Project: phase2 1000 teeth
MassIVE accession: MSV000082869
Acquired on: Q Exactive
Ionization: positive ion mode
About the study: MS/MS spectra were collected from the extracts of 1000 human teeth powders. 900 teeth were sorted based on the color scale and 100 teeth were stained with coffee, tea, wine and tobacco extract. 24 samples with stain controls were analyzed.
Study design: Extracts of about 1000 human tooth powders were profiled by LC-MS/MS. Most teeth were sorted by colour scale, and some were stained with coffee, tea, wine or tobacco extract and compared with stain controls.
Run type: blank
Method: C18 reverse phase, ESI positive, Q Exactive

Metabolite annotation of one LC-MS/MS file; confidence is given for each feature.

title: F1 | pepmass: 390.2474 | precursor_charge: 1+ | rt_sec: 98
102.0911: 100.0 [C5H12NO+]
390.2478: 60.8 [precursor]
123.1165: 16.6 [C9H15+]
81.0698: 5.4 [C6H9+]
84.0808: 5.4 [C5H10N+]
128.1069: 4.1 [C7H14NO+]
184.1690: 3.3
189.0752: 3.0
146.1172: 2.4
ID: Ion formula probably C19H36NO7+. Confidence 0.71.

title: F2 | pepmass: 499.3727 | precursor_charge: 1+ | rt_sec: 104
499.3726: 100.0 [precursor]
116.1066: 73.8 [C6H14NO+]
102.0910: 59.3 [C5H12NO+]
123.1164: 13.5 [C9H15+]
84.0807: 12.4 [C5H10N+]
302.1946: 7.1 [C15H28NO5+]
184.1690: 5.6 [C11H22NO+]
142.1221: 4.7 [C8H16NO+]
316.2107: 4.5 [C16H30NO5+]
81.0698: 4.4 [C6H9+]
198.1845: 3.3 [C12H24NO+]
128.1067: 3.0 [C7H14NO+]
285.2524: 2.8
298.2001: 0.9
ID: C27H51N2O6+; most likely C27H50N2O6 as [M+H]+. No structure assigned. Confidence 0.97.

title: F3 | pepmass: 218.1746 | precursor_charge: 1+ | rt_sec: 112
78.0550: 100.0 [C2H8NO2+]
123.1165: 35.1 [C9H15+ (loss of C2H9NO3)]
218.1745: 28.8 [precursor]
200.1273: 12.2
81.0698: 10.4 [C6H9+]
162.1120: 6.5 [C7H16NO3+ (loss of C4H8)]
176.9709: 3.3
155.1079: 1.9
149.0115: 1.7
98.1351: 1.4
ID: C11H24NO3+; most likely C11H23NO3 as [M+H]+. No structure assigned. Confidence 0.92.
Candidates for C11H23NO3 [M+H]+, with the chance of each: CC1(C)CC(O)CC(C)(C)N1CC(O)O (in silico): 0.12; something else: 0.88

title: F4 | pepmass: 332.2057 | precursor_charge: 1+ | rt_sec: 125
118.0859: 100.0 [C5H12NO2+]
200.1638: 36.2 [C11H22NO2+]
123.1164: 26.1 [C9H15+]
102.0910: 12.5 [C5H12NO+]
144.1019: 6.2 [C7H14NO2+]
332.2027: 5.5 [precursor]
81.0698: 5.1 [C6H9+]
115.0387: 5.1 [C5H7O3+]
100.0754: 4.5 [C5H10NO+]
116.1067: 3.5
255.1586: 2.8
78.0551: 1.6
133.0490: 1.6
ID: Ion formula probably C16H30NO6+. Confidence 0.68.

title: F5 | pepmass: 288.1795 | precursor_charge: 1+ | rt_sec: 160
100.0754: 100.0 [C5H10NO+]
123.1164: 88.2 [C9H15+]
156.1380: 42.3 [C9H18NO+]
81.0698: 22.7 [C6H9+]
115.0390: 20.2 [C5H7O3+]
288.1799: 17.2 [precursor]
226.8931: 12.4
208.8819: 4.3
264.8708: 3.9
236.8772: 3.2
155.0319: 3.2
83.0730: 3.0
121.1017: 2.3
ID: C14H26NO5+; most likely C14H25NO5 as [M+H]+. No structure assigned. Confidence 0.95.
Candidates for C14H25NO5 [M+H]+, with the chance of each: COC(=O)CCC(=O)OC1CC(C)(C)N(O)C(C)(C)C1: 0.08; CC1(C)CC(OC(=O)CCCC(=O)O)CC(C)(C)N1O (in silico): 0.06; CC(CC(=O)O)C(=O)OC1CC(C)(C)N(O)C(C)(C)C1: 0.05; something else: 0.81

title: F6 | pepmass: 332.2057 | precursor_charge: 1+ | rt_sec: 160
123.1164: 100.0 [C9H15+]
81.0698: 22.0 [C6H9+]
115.0386: 17.8 [C5H7O3+]
78.0549: 10.4 [C2H8NO2+]
332.2056: 9.2 [precursor]
133.0491: 6.8 [C5H9O4+]
255.1579: 6.8 [C14H23O4+ (loss of C2H7NO2)]
200.1638: 6.3 [C11H22NO2+]
95.0852: 4.0
118.0858: 3.5
144.1017: 2.6
101.0230: 1.2
ID: Ion formula probably C16H30NO6+. Confidence 0.68.

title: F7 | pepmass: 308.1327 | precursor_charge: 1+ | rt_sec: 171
159.0648: 100.0 [C7H11O4+]
99.0437: 23.3 [C5H7O2+]
123.1164: 10.6 [C9H15+]
216.1225: 6.8 [C10H18NO4+ (loss of C2H4O4)]
81.0698: 6.0 [C6H9+]
261.1440: 5.7
115.0388: 4.7 [C5H7O3+]
126.1275: 1.4
261.1167: 1.2
215.9137: 1.1
169.0608: 1.1
ID: Composition C12H22NO8+; not identified further. Confidence 0.99.

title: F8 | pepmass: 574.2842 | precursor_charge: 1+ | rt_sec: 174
216.1227: 100.0 [C10H18NO4+]
159.0648: 93.6 [C7H11O4+]
360.1645: 81.6 [C16H26NO8+]
574.2849: 52.7 [precursor]
123.1165: 44.0 [C9H15+]
99.0438: 24.1 [C5H7O2+]
81.0699: 14.2 [C6H9+]
84.0806: 13.5 [C5H10N+]
115.0387: 12.8 [C5H7O3+]
102.0910: 11.6 [C5H12NO+]
320.1337: 5.4 [C13H22NO8+]
242.1382: 4.7 [C12H20NO4+]
386.1810: 4.2 [C18H28NO8+]
145.0493: 4.0 [C6H9O4+]
ID: Ion formula probably C27H44NO12+. Confidence 0.78.

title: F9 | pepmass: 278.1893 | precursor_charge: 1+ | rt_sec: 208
278.1892: 100.0 [precursor]
233.1319: 35.6 [C18H17+ (loss of C2H7N)]
91.0540: 26.9 [C7H7+ benzyl/tropylium]
105.0696: 19.1 [C8H9+]
117.0696: 17.3 [C9H9+]
191.0850: 9.4 [C15H11+ (loss of C5H13N)]
84.0806: 6.2 [C5H10N+]
205.1001: 5.3 [C16H13+ from *C=C1c2ccccc2CCc2ccccc21]
218.1078: 5.0 [C17H14+•]
155.0851: 5.0 [C12H11+]
179.0854: 3.3 [C14H11+ (loss of C6H13N)]
129.0695: 2.4 [C10H9+]
178.0764: 1.0
193.1017: 1.0
ID: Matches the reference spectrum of Amitriptyline. Formula C20H23N, ion [M+H]+, structure CN(C)CCC=C1c2ccccc2CCc2ccccc21. No standard was run, so an isomer is possible.

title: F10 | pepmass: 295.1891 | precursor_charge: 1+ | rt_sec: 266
133.0644: 100.0 [C9H9O+]
221.1169: 70.1 [C13H17O3+ (loss of C4H10O)]
85.0283: 46.7 [C4H5O2+]
101.0231: 22.6 [C4H5O3+]
175.1115: 19.7 [C12H15O+]
295.1881: 19.7 [precursor]
193.1213: 19.3 [C12H17O2+]
139.1118: 16.3 [C9H15O+]
239.1267: 15.3 [C13H19O4+ (loss of C4H8)]
203.1064: 9.4
121.1008: 8.9 [C9H13+]
80.9477: 8.6
83.0854: 7.6 [C6H11+]
161.0960: 7.2 [C11H13O+]
ID: Composition C17H27O4+; not identified further. Confidence 0.99.

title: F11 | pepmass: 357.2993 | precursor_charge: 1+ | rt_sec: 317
265.2519: 100.0 [C18H33O+ (loss of C3H8O3)]
121.1009: 87.6 [C9H13+]
135.1165: 85.1 [C10H15+]
95.0854: 84.8 [C7H11+]
339.2889: 81.9 [C21H39O3+ (loss of H2O)]
247.2416: 79.2 [C18H31+]
81.0699: 58.7 [C6H9+]
109.1010: 52.0 [C8H13+]
83.0856: 45.2 [C6H11+]
97.1010: 43.7 [C7H13+]
149.1323: 40.4 [C11H17+]
123.1167: 28.8 [C9H15+]
357.2975: 27.6 [precursor]
107.0851: 26.2 [C8H11+]
ID: C21H40O4, seen as [M+H]+: MG 18:1. Double-bond position and branching are not determined.

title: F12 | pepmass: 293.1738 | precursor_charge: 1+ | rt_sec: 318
293.1739: 100.0 [precursor]
237.1117: 47.1 [C13H17O4+ (loss of C4H8)]
209.1168: 15.9 [C12H17O3+ (loss of C5H8O)]
181.0492: 13.1 [C9H9O4+]
191.1063: 7.3 [C12H15O2+]
251.1273: 5.5 [C14H19O4+ (loss of C3H6)]
219.1012: 5.4 [C13H15O3+ (loss of C4H10O)]
153.0544: 4.9 [C8H9O3+]
111.0438: 3.0 [C6H7O2+]
149.1322: 2.6 [C11H17+]
173.0956: 2.6 [C12H13O+]
107.0853: 2.4 [C8H11+]
149.0959: 2.3 [C10H13O+]
163.1113: 2.3 [C11H15O+]
ID: Composition C17H25O4+; not identified further. Confidence 0.99.

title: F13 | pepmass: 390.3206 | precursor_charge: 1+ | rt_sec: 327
355.2838: 100.0 [C21H39O4+ (loss of H2O + NH3)]
299.2570: 23.1 [C18H35O3+ (loss of C3H9NO2)]
141.1270: 18.2 [C9H17O+]
81.0698: 16.9 [C6H9+]
97.1010: 15.1 [C7H13+]
95.0856: 11.8 [C7H11+]
245.2262: 11.6 [C18H29+]
83.0855: 11.4 [C6H11+]
263.2365: 11.3 [C18H31O+]
109.1008: 10.1 [C8H13+]
123.1166: 9.8 [C9H15+]
111.1163: 7.3 [C8H15+]
121.1008: 5.4 [C9H13+]
175.1481: 4.9 [C13H19+]
ID: Composition C21H44NO5+; not identified further. Confidence 1.00.

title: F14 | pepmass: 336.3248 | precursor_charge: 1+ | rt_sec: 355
95.0853: 100.0 [C7H11+]
319.2985: 88.8 [C22H39O+ (loss of NH3)]
81.0698: 87.4 [C6H9+]
109.1009: 66.7 [C8H13+]
83.0854: 59.7 [C6H11+]
301.2877: 53.1 [C22H37+ (loss of H2O + NH3)]
97.1009: 50.7 [C7H13+]
336.3250: 39.7 [precursor]
123.1164: 36.1 [C9H15+]
121.1008: 32.5 [C9H13+]
135.1164: 29.9 [C10H15+]
133.1008: 27.5 [C10H13+]
107.0852: 21.7 [C8H11+]
147.1164: 21.6 [C11H15+]
ID: Composition C22H42NO+; not identified further. Confidence 0.99.

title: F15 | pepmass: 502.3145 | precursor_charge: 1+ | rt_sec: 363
133.1008: 100.0 [C10H13+]
149.0958: 24.3 [C10H13O+]
171.1012: 18.6 [C9H15O3+]
189.1116: 14.9 [C9H17O4+]
153.0907: 11.9 [C9H13O2+]
91.0541: 9.6 [C7H7+]
111.0802: 6.7
85.0647: 5.9 [C5H9O+]
127.0747: 5.0
147.0801: 4.4 [C10H11O+]
485.2817: 2.4
85.0283: 2.1
109.0645: 2.1 [C7H9O+]
81.0699: 2.1
ID: [M+NH4]+ of C29H40O6; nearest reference CCCc1ccc(C2OC(C(O)CO)C3OC(c4ccc(CCC)cc4)OC(CCC)C3O2)cc1, or a close isomer.

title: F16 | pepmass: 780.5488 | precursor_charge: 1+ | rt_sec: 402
146.9813: 100.0 [C2H5NaO4P+]
597.4836: 62.0
86.0963: 40.6 [C5H12N+]
721.4739: 29.1 [C39H71NaO8P+ (loss of C3H9N)]
780.5488: 28.2 [precursor]
575.4977: 13.8 [C35H68NaO4+]
95.0853: 11.9 [C7H11+]
81.0699: 8.0 [C6H9+]
109.1008: 5.7 [C8H13+]
597.3873: 2.7
123.1167: 2.7
93.0696: 1.8
465.2374: 1.7
83.0854: 1.6
ID: C42H80NNaO8P+; most likely C42H80NO8P as [M+Na]+. No structure assigned. Class: Glycerophospholipids. Confidence 0.99.
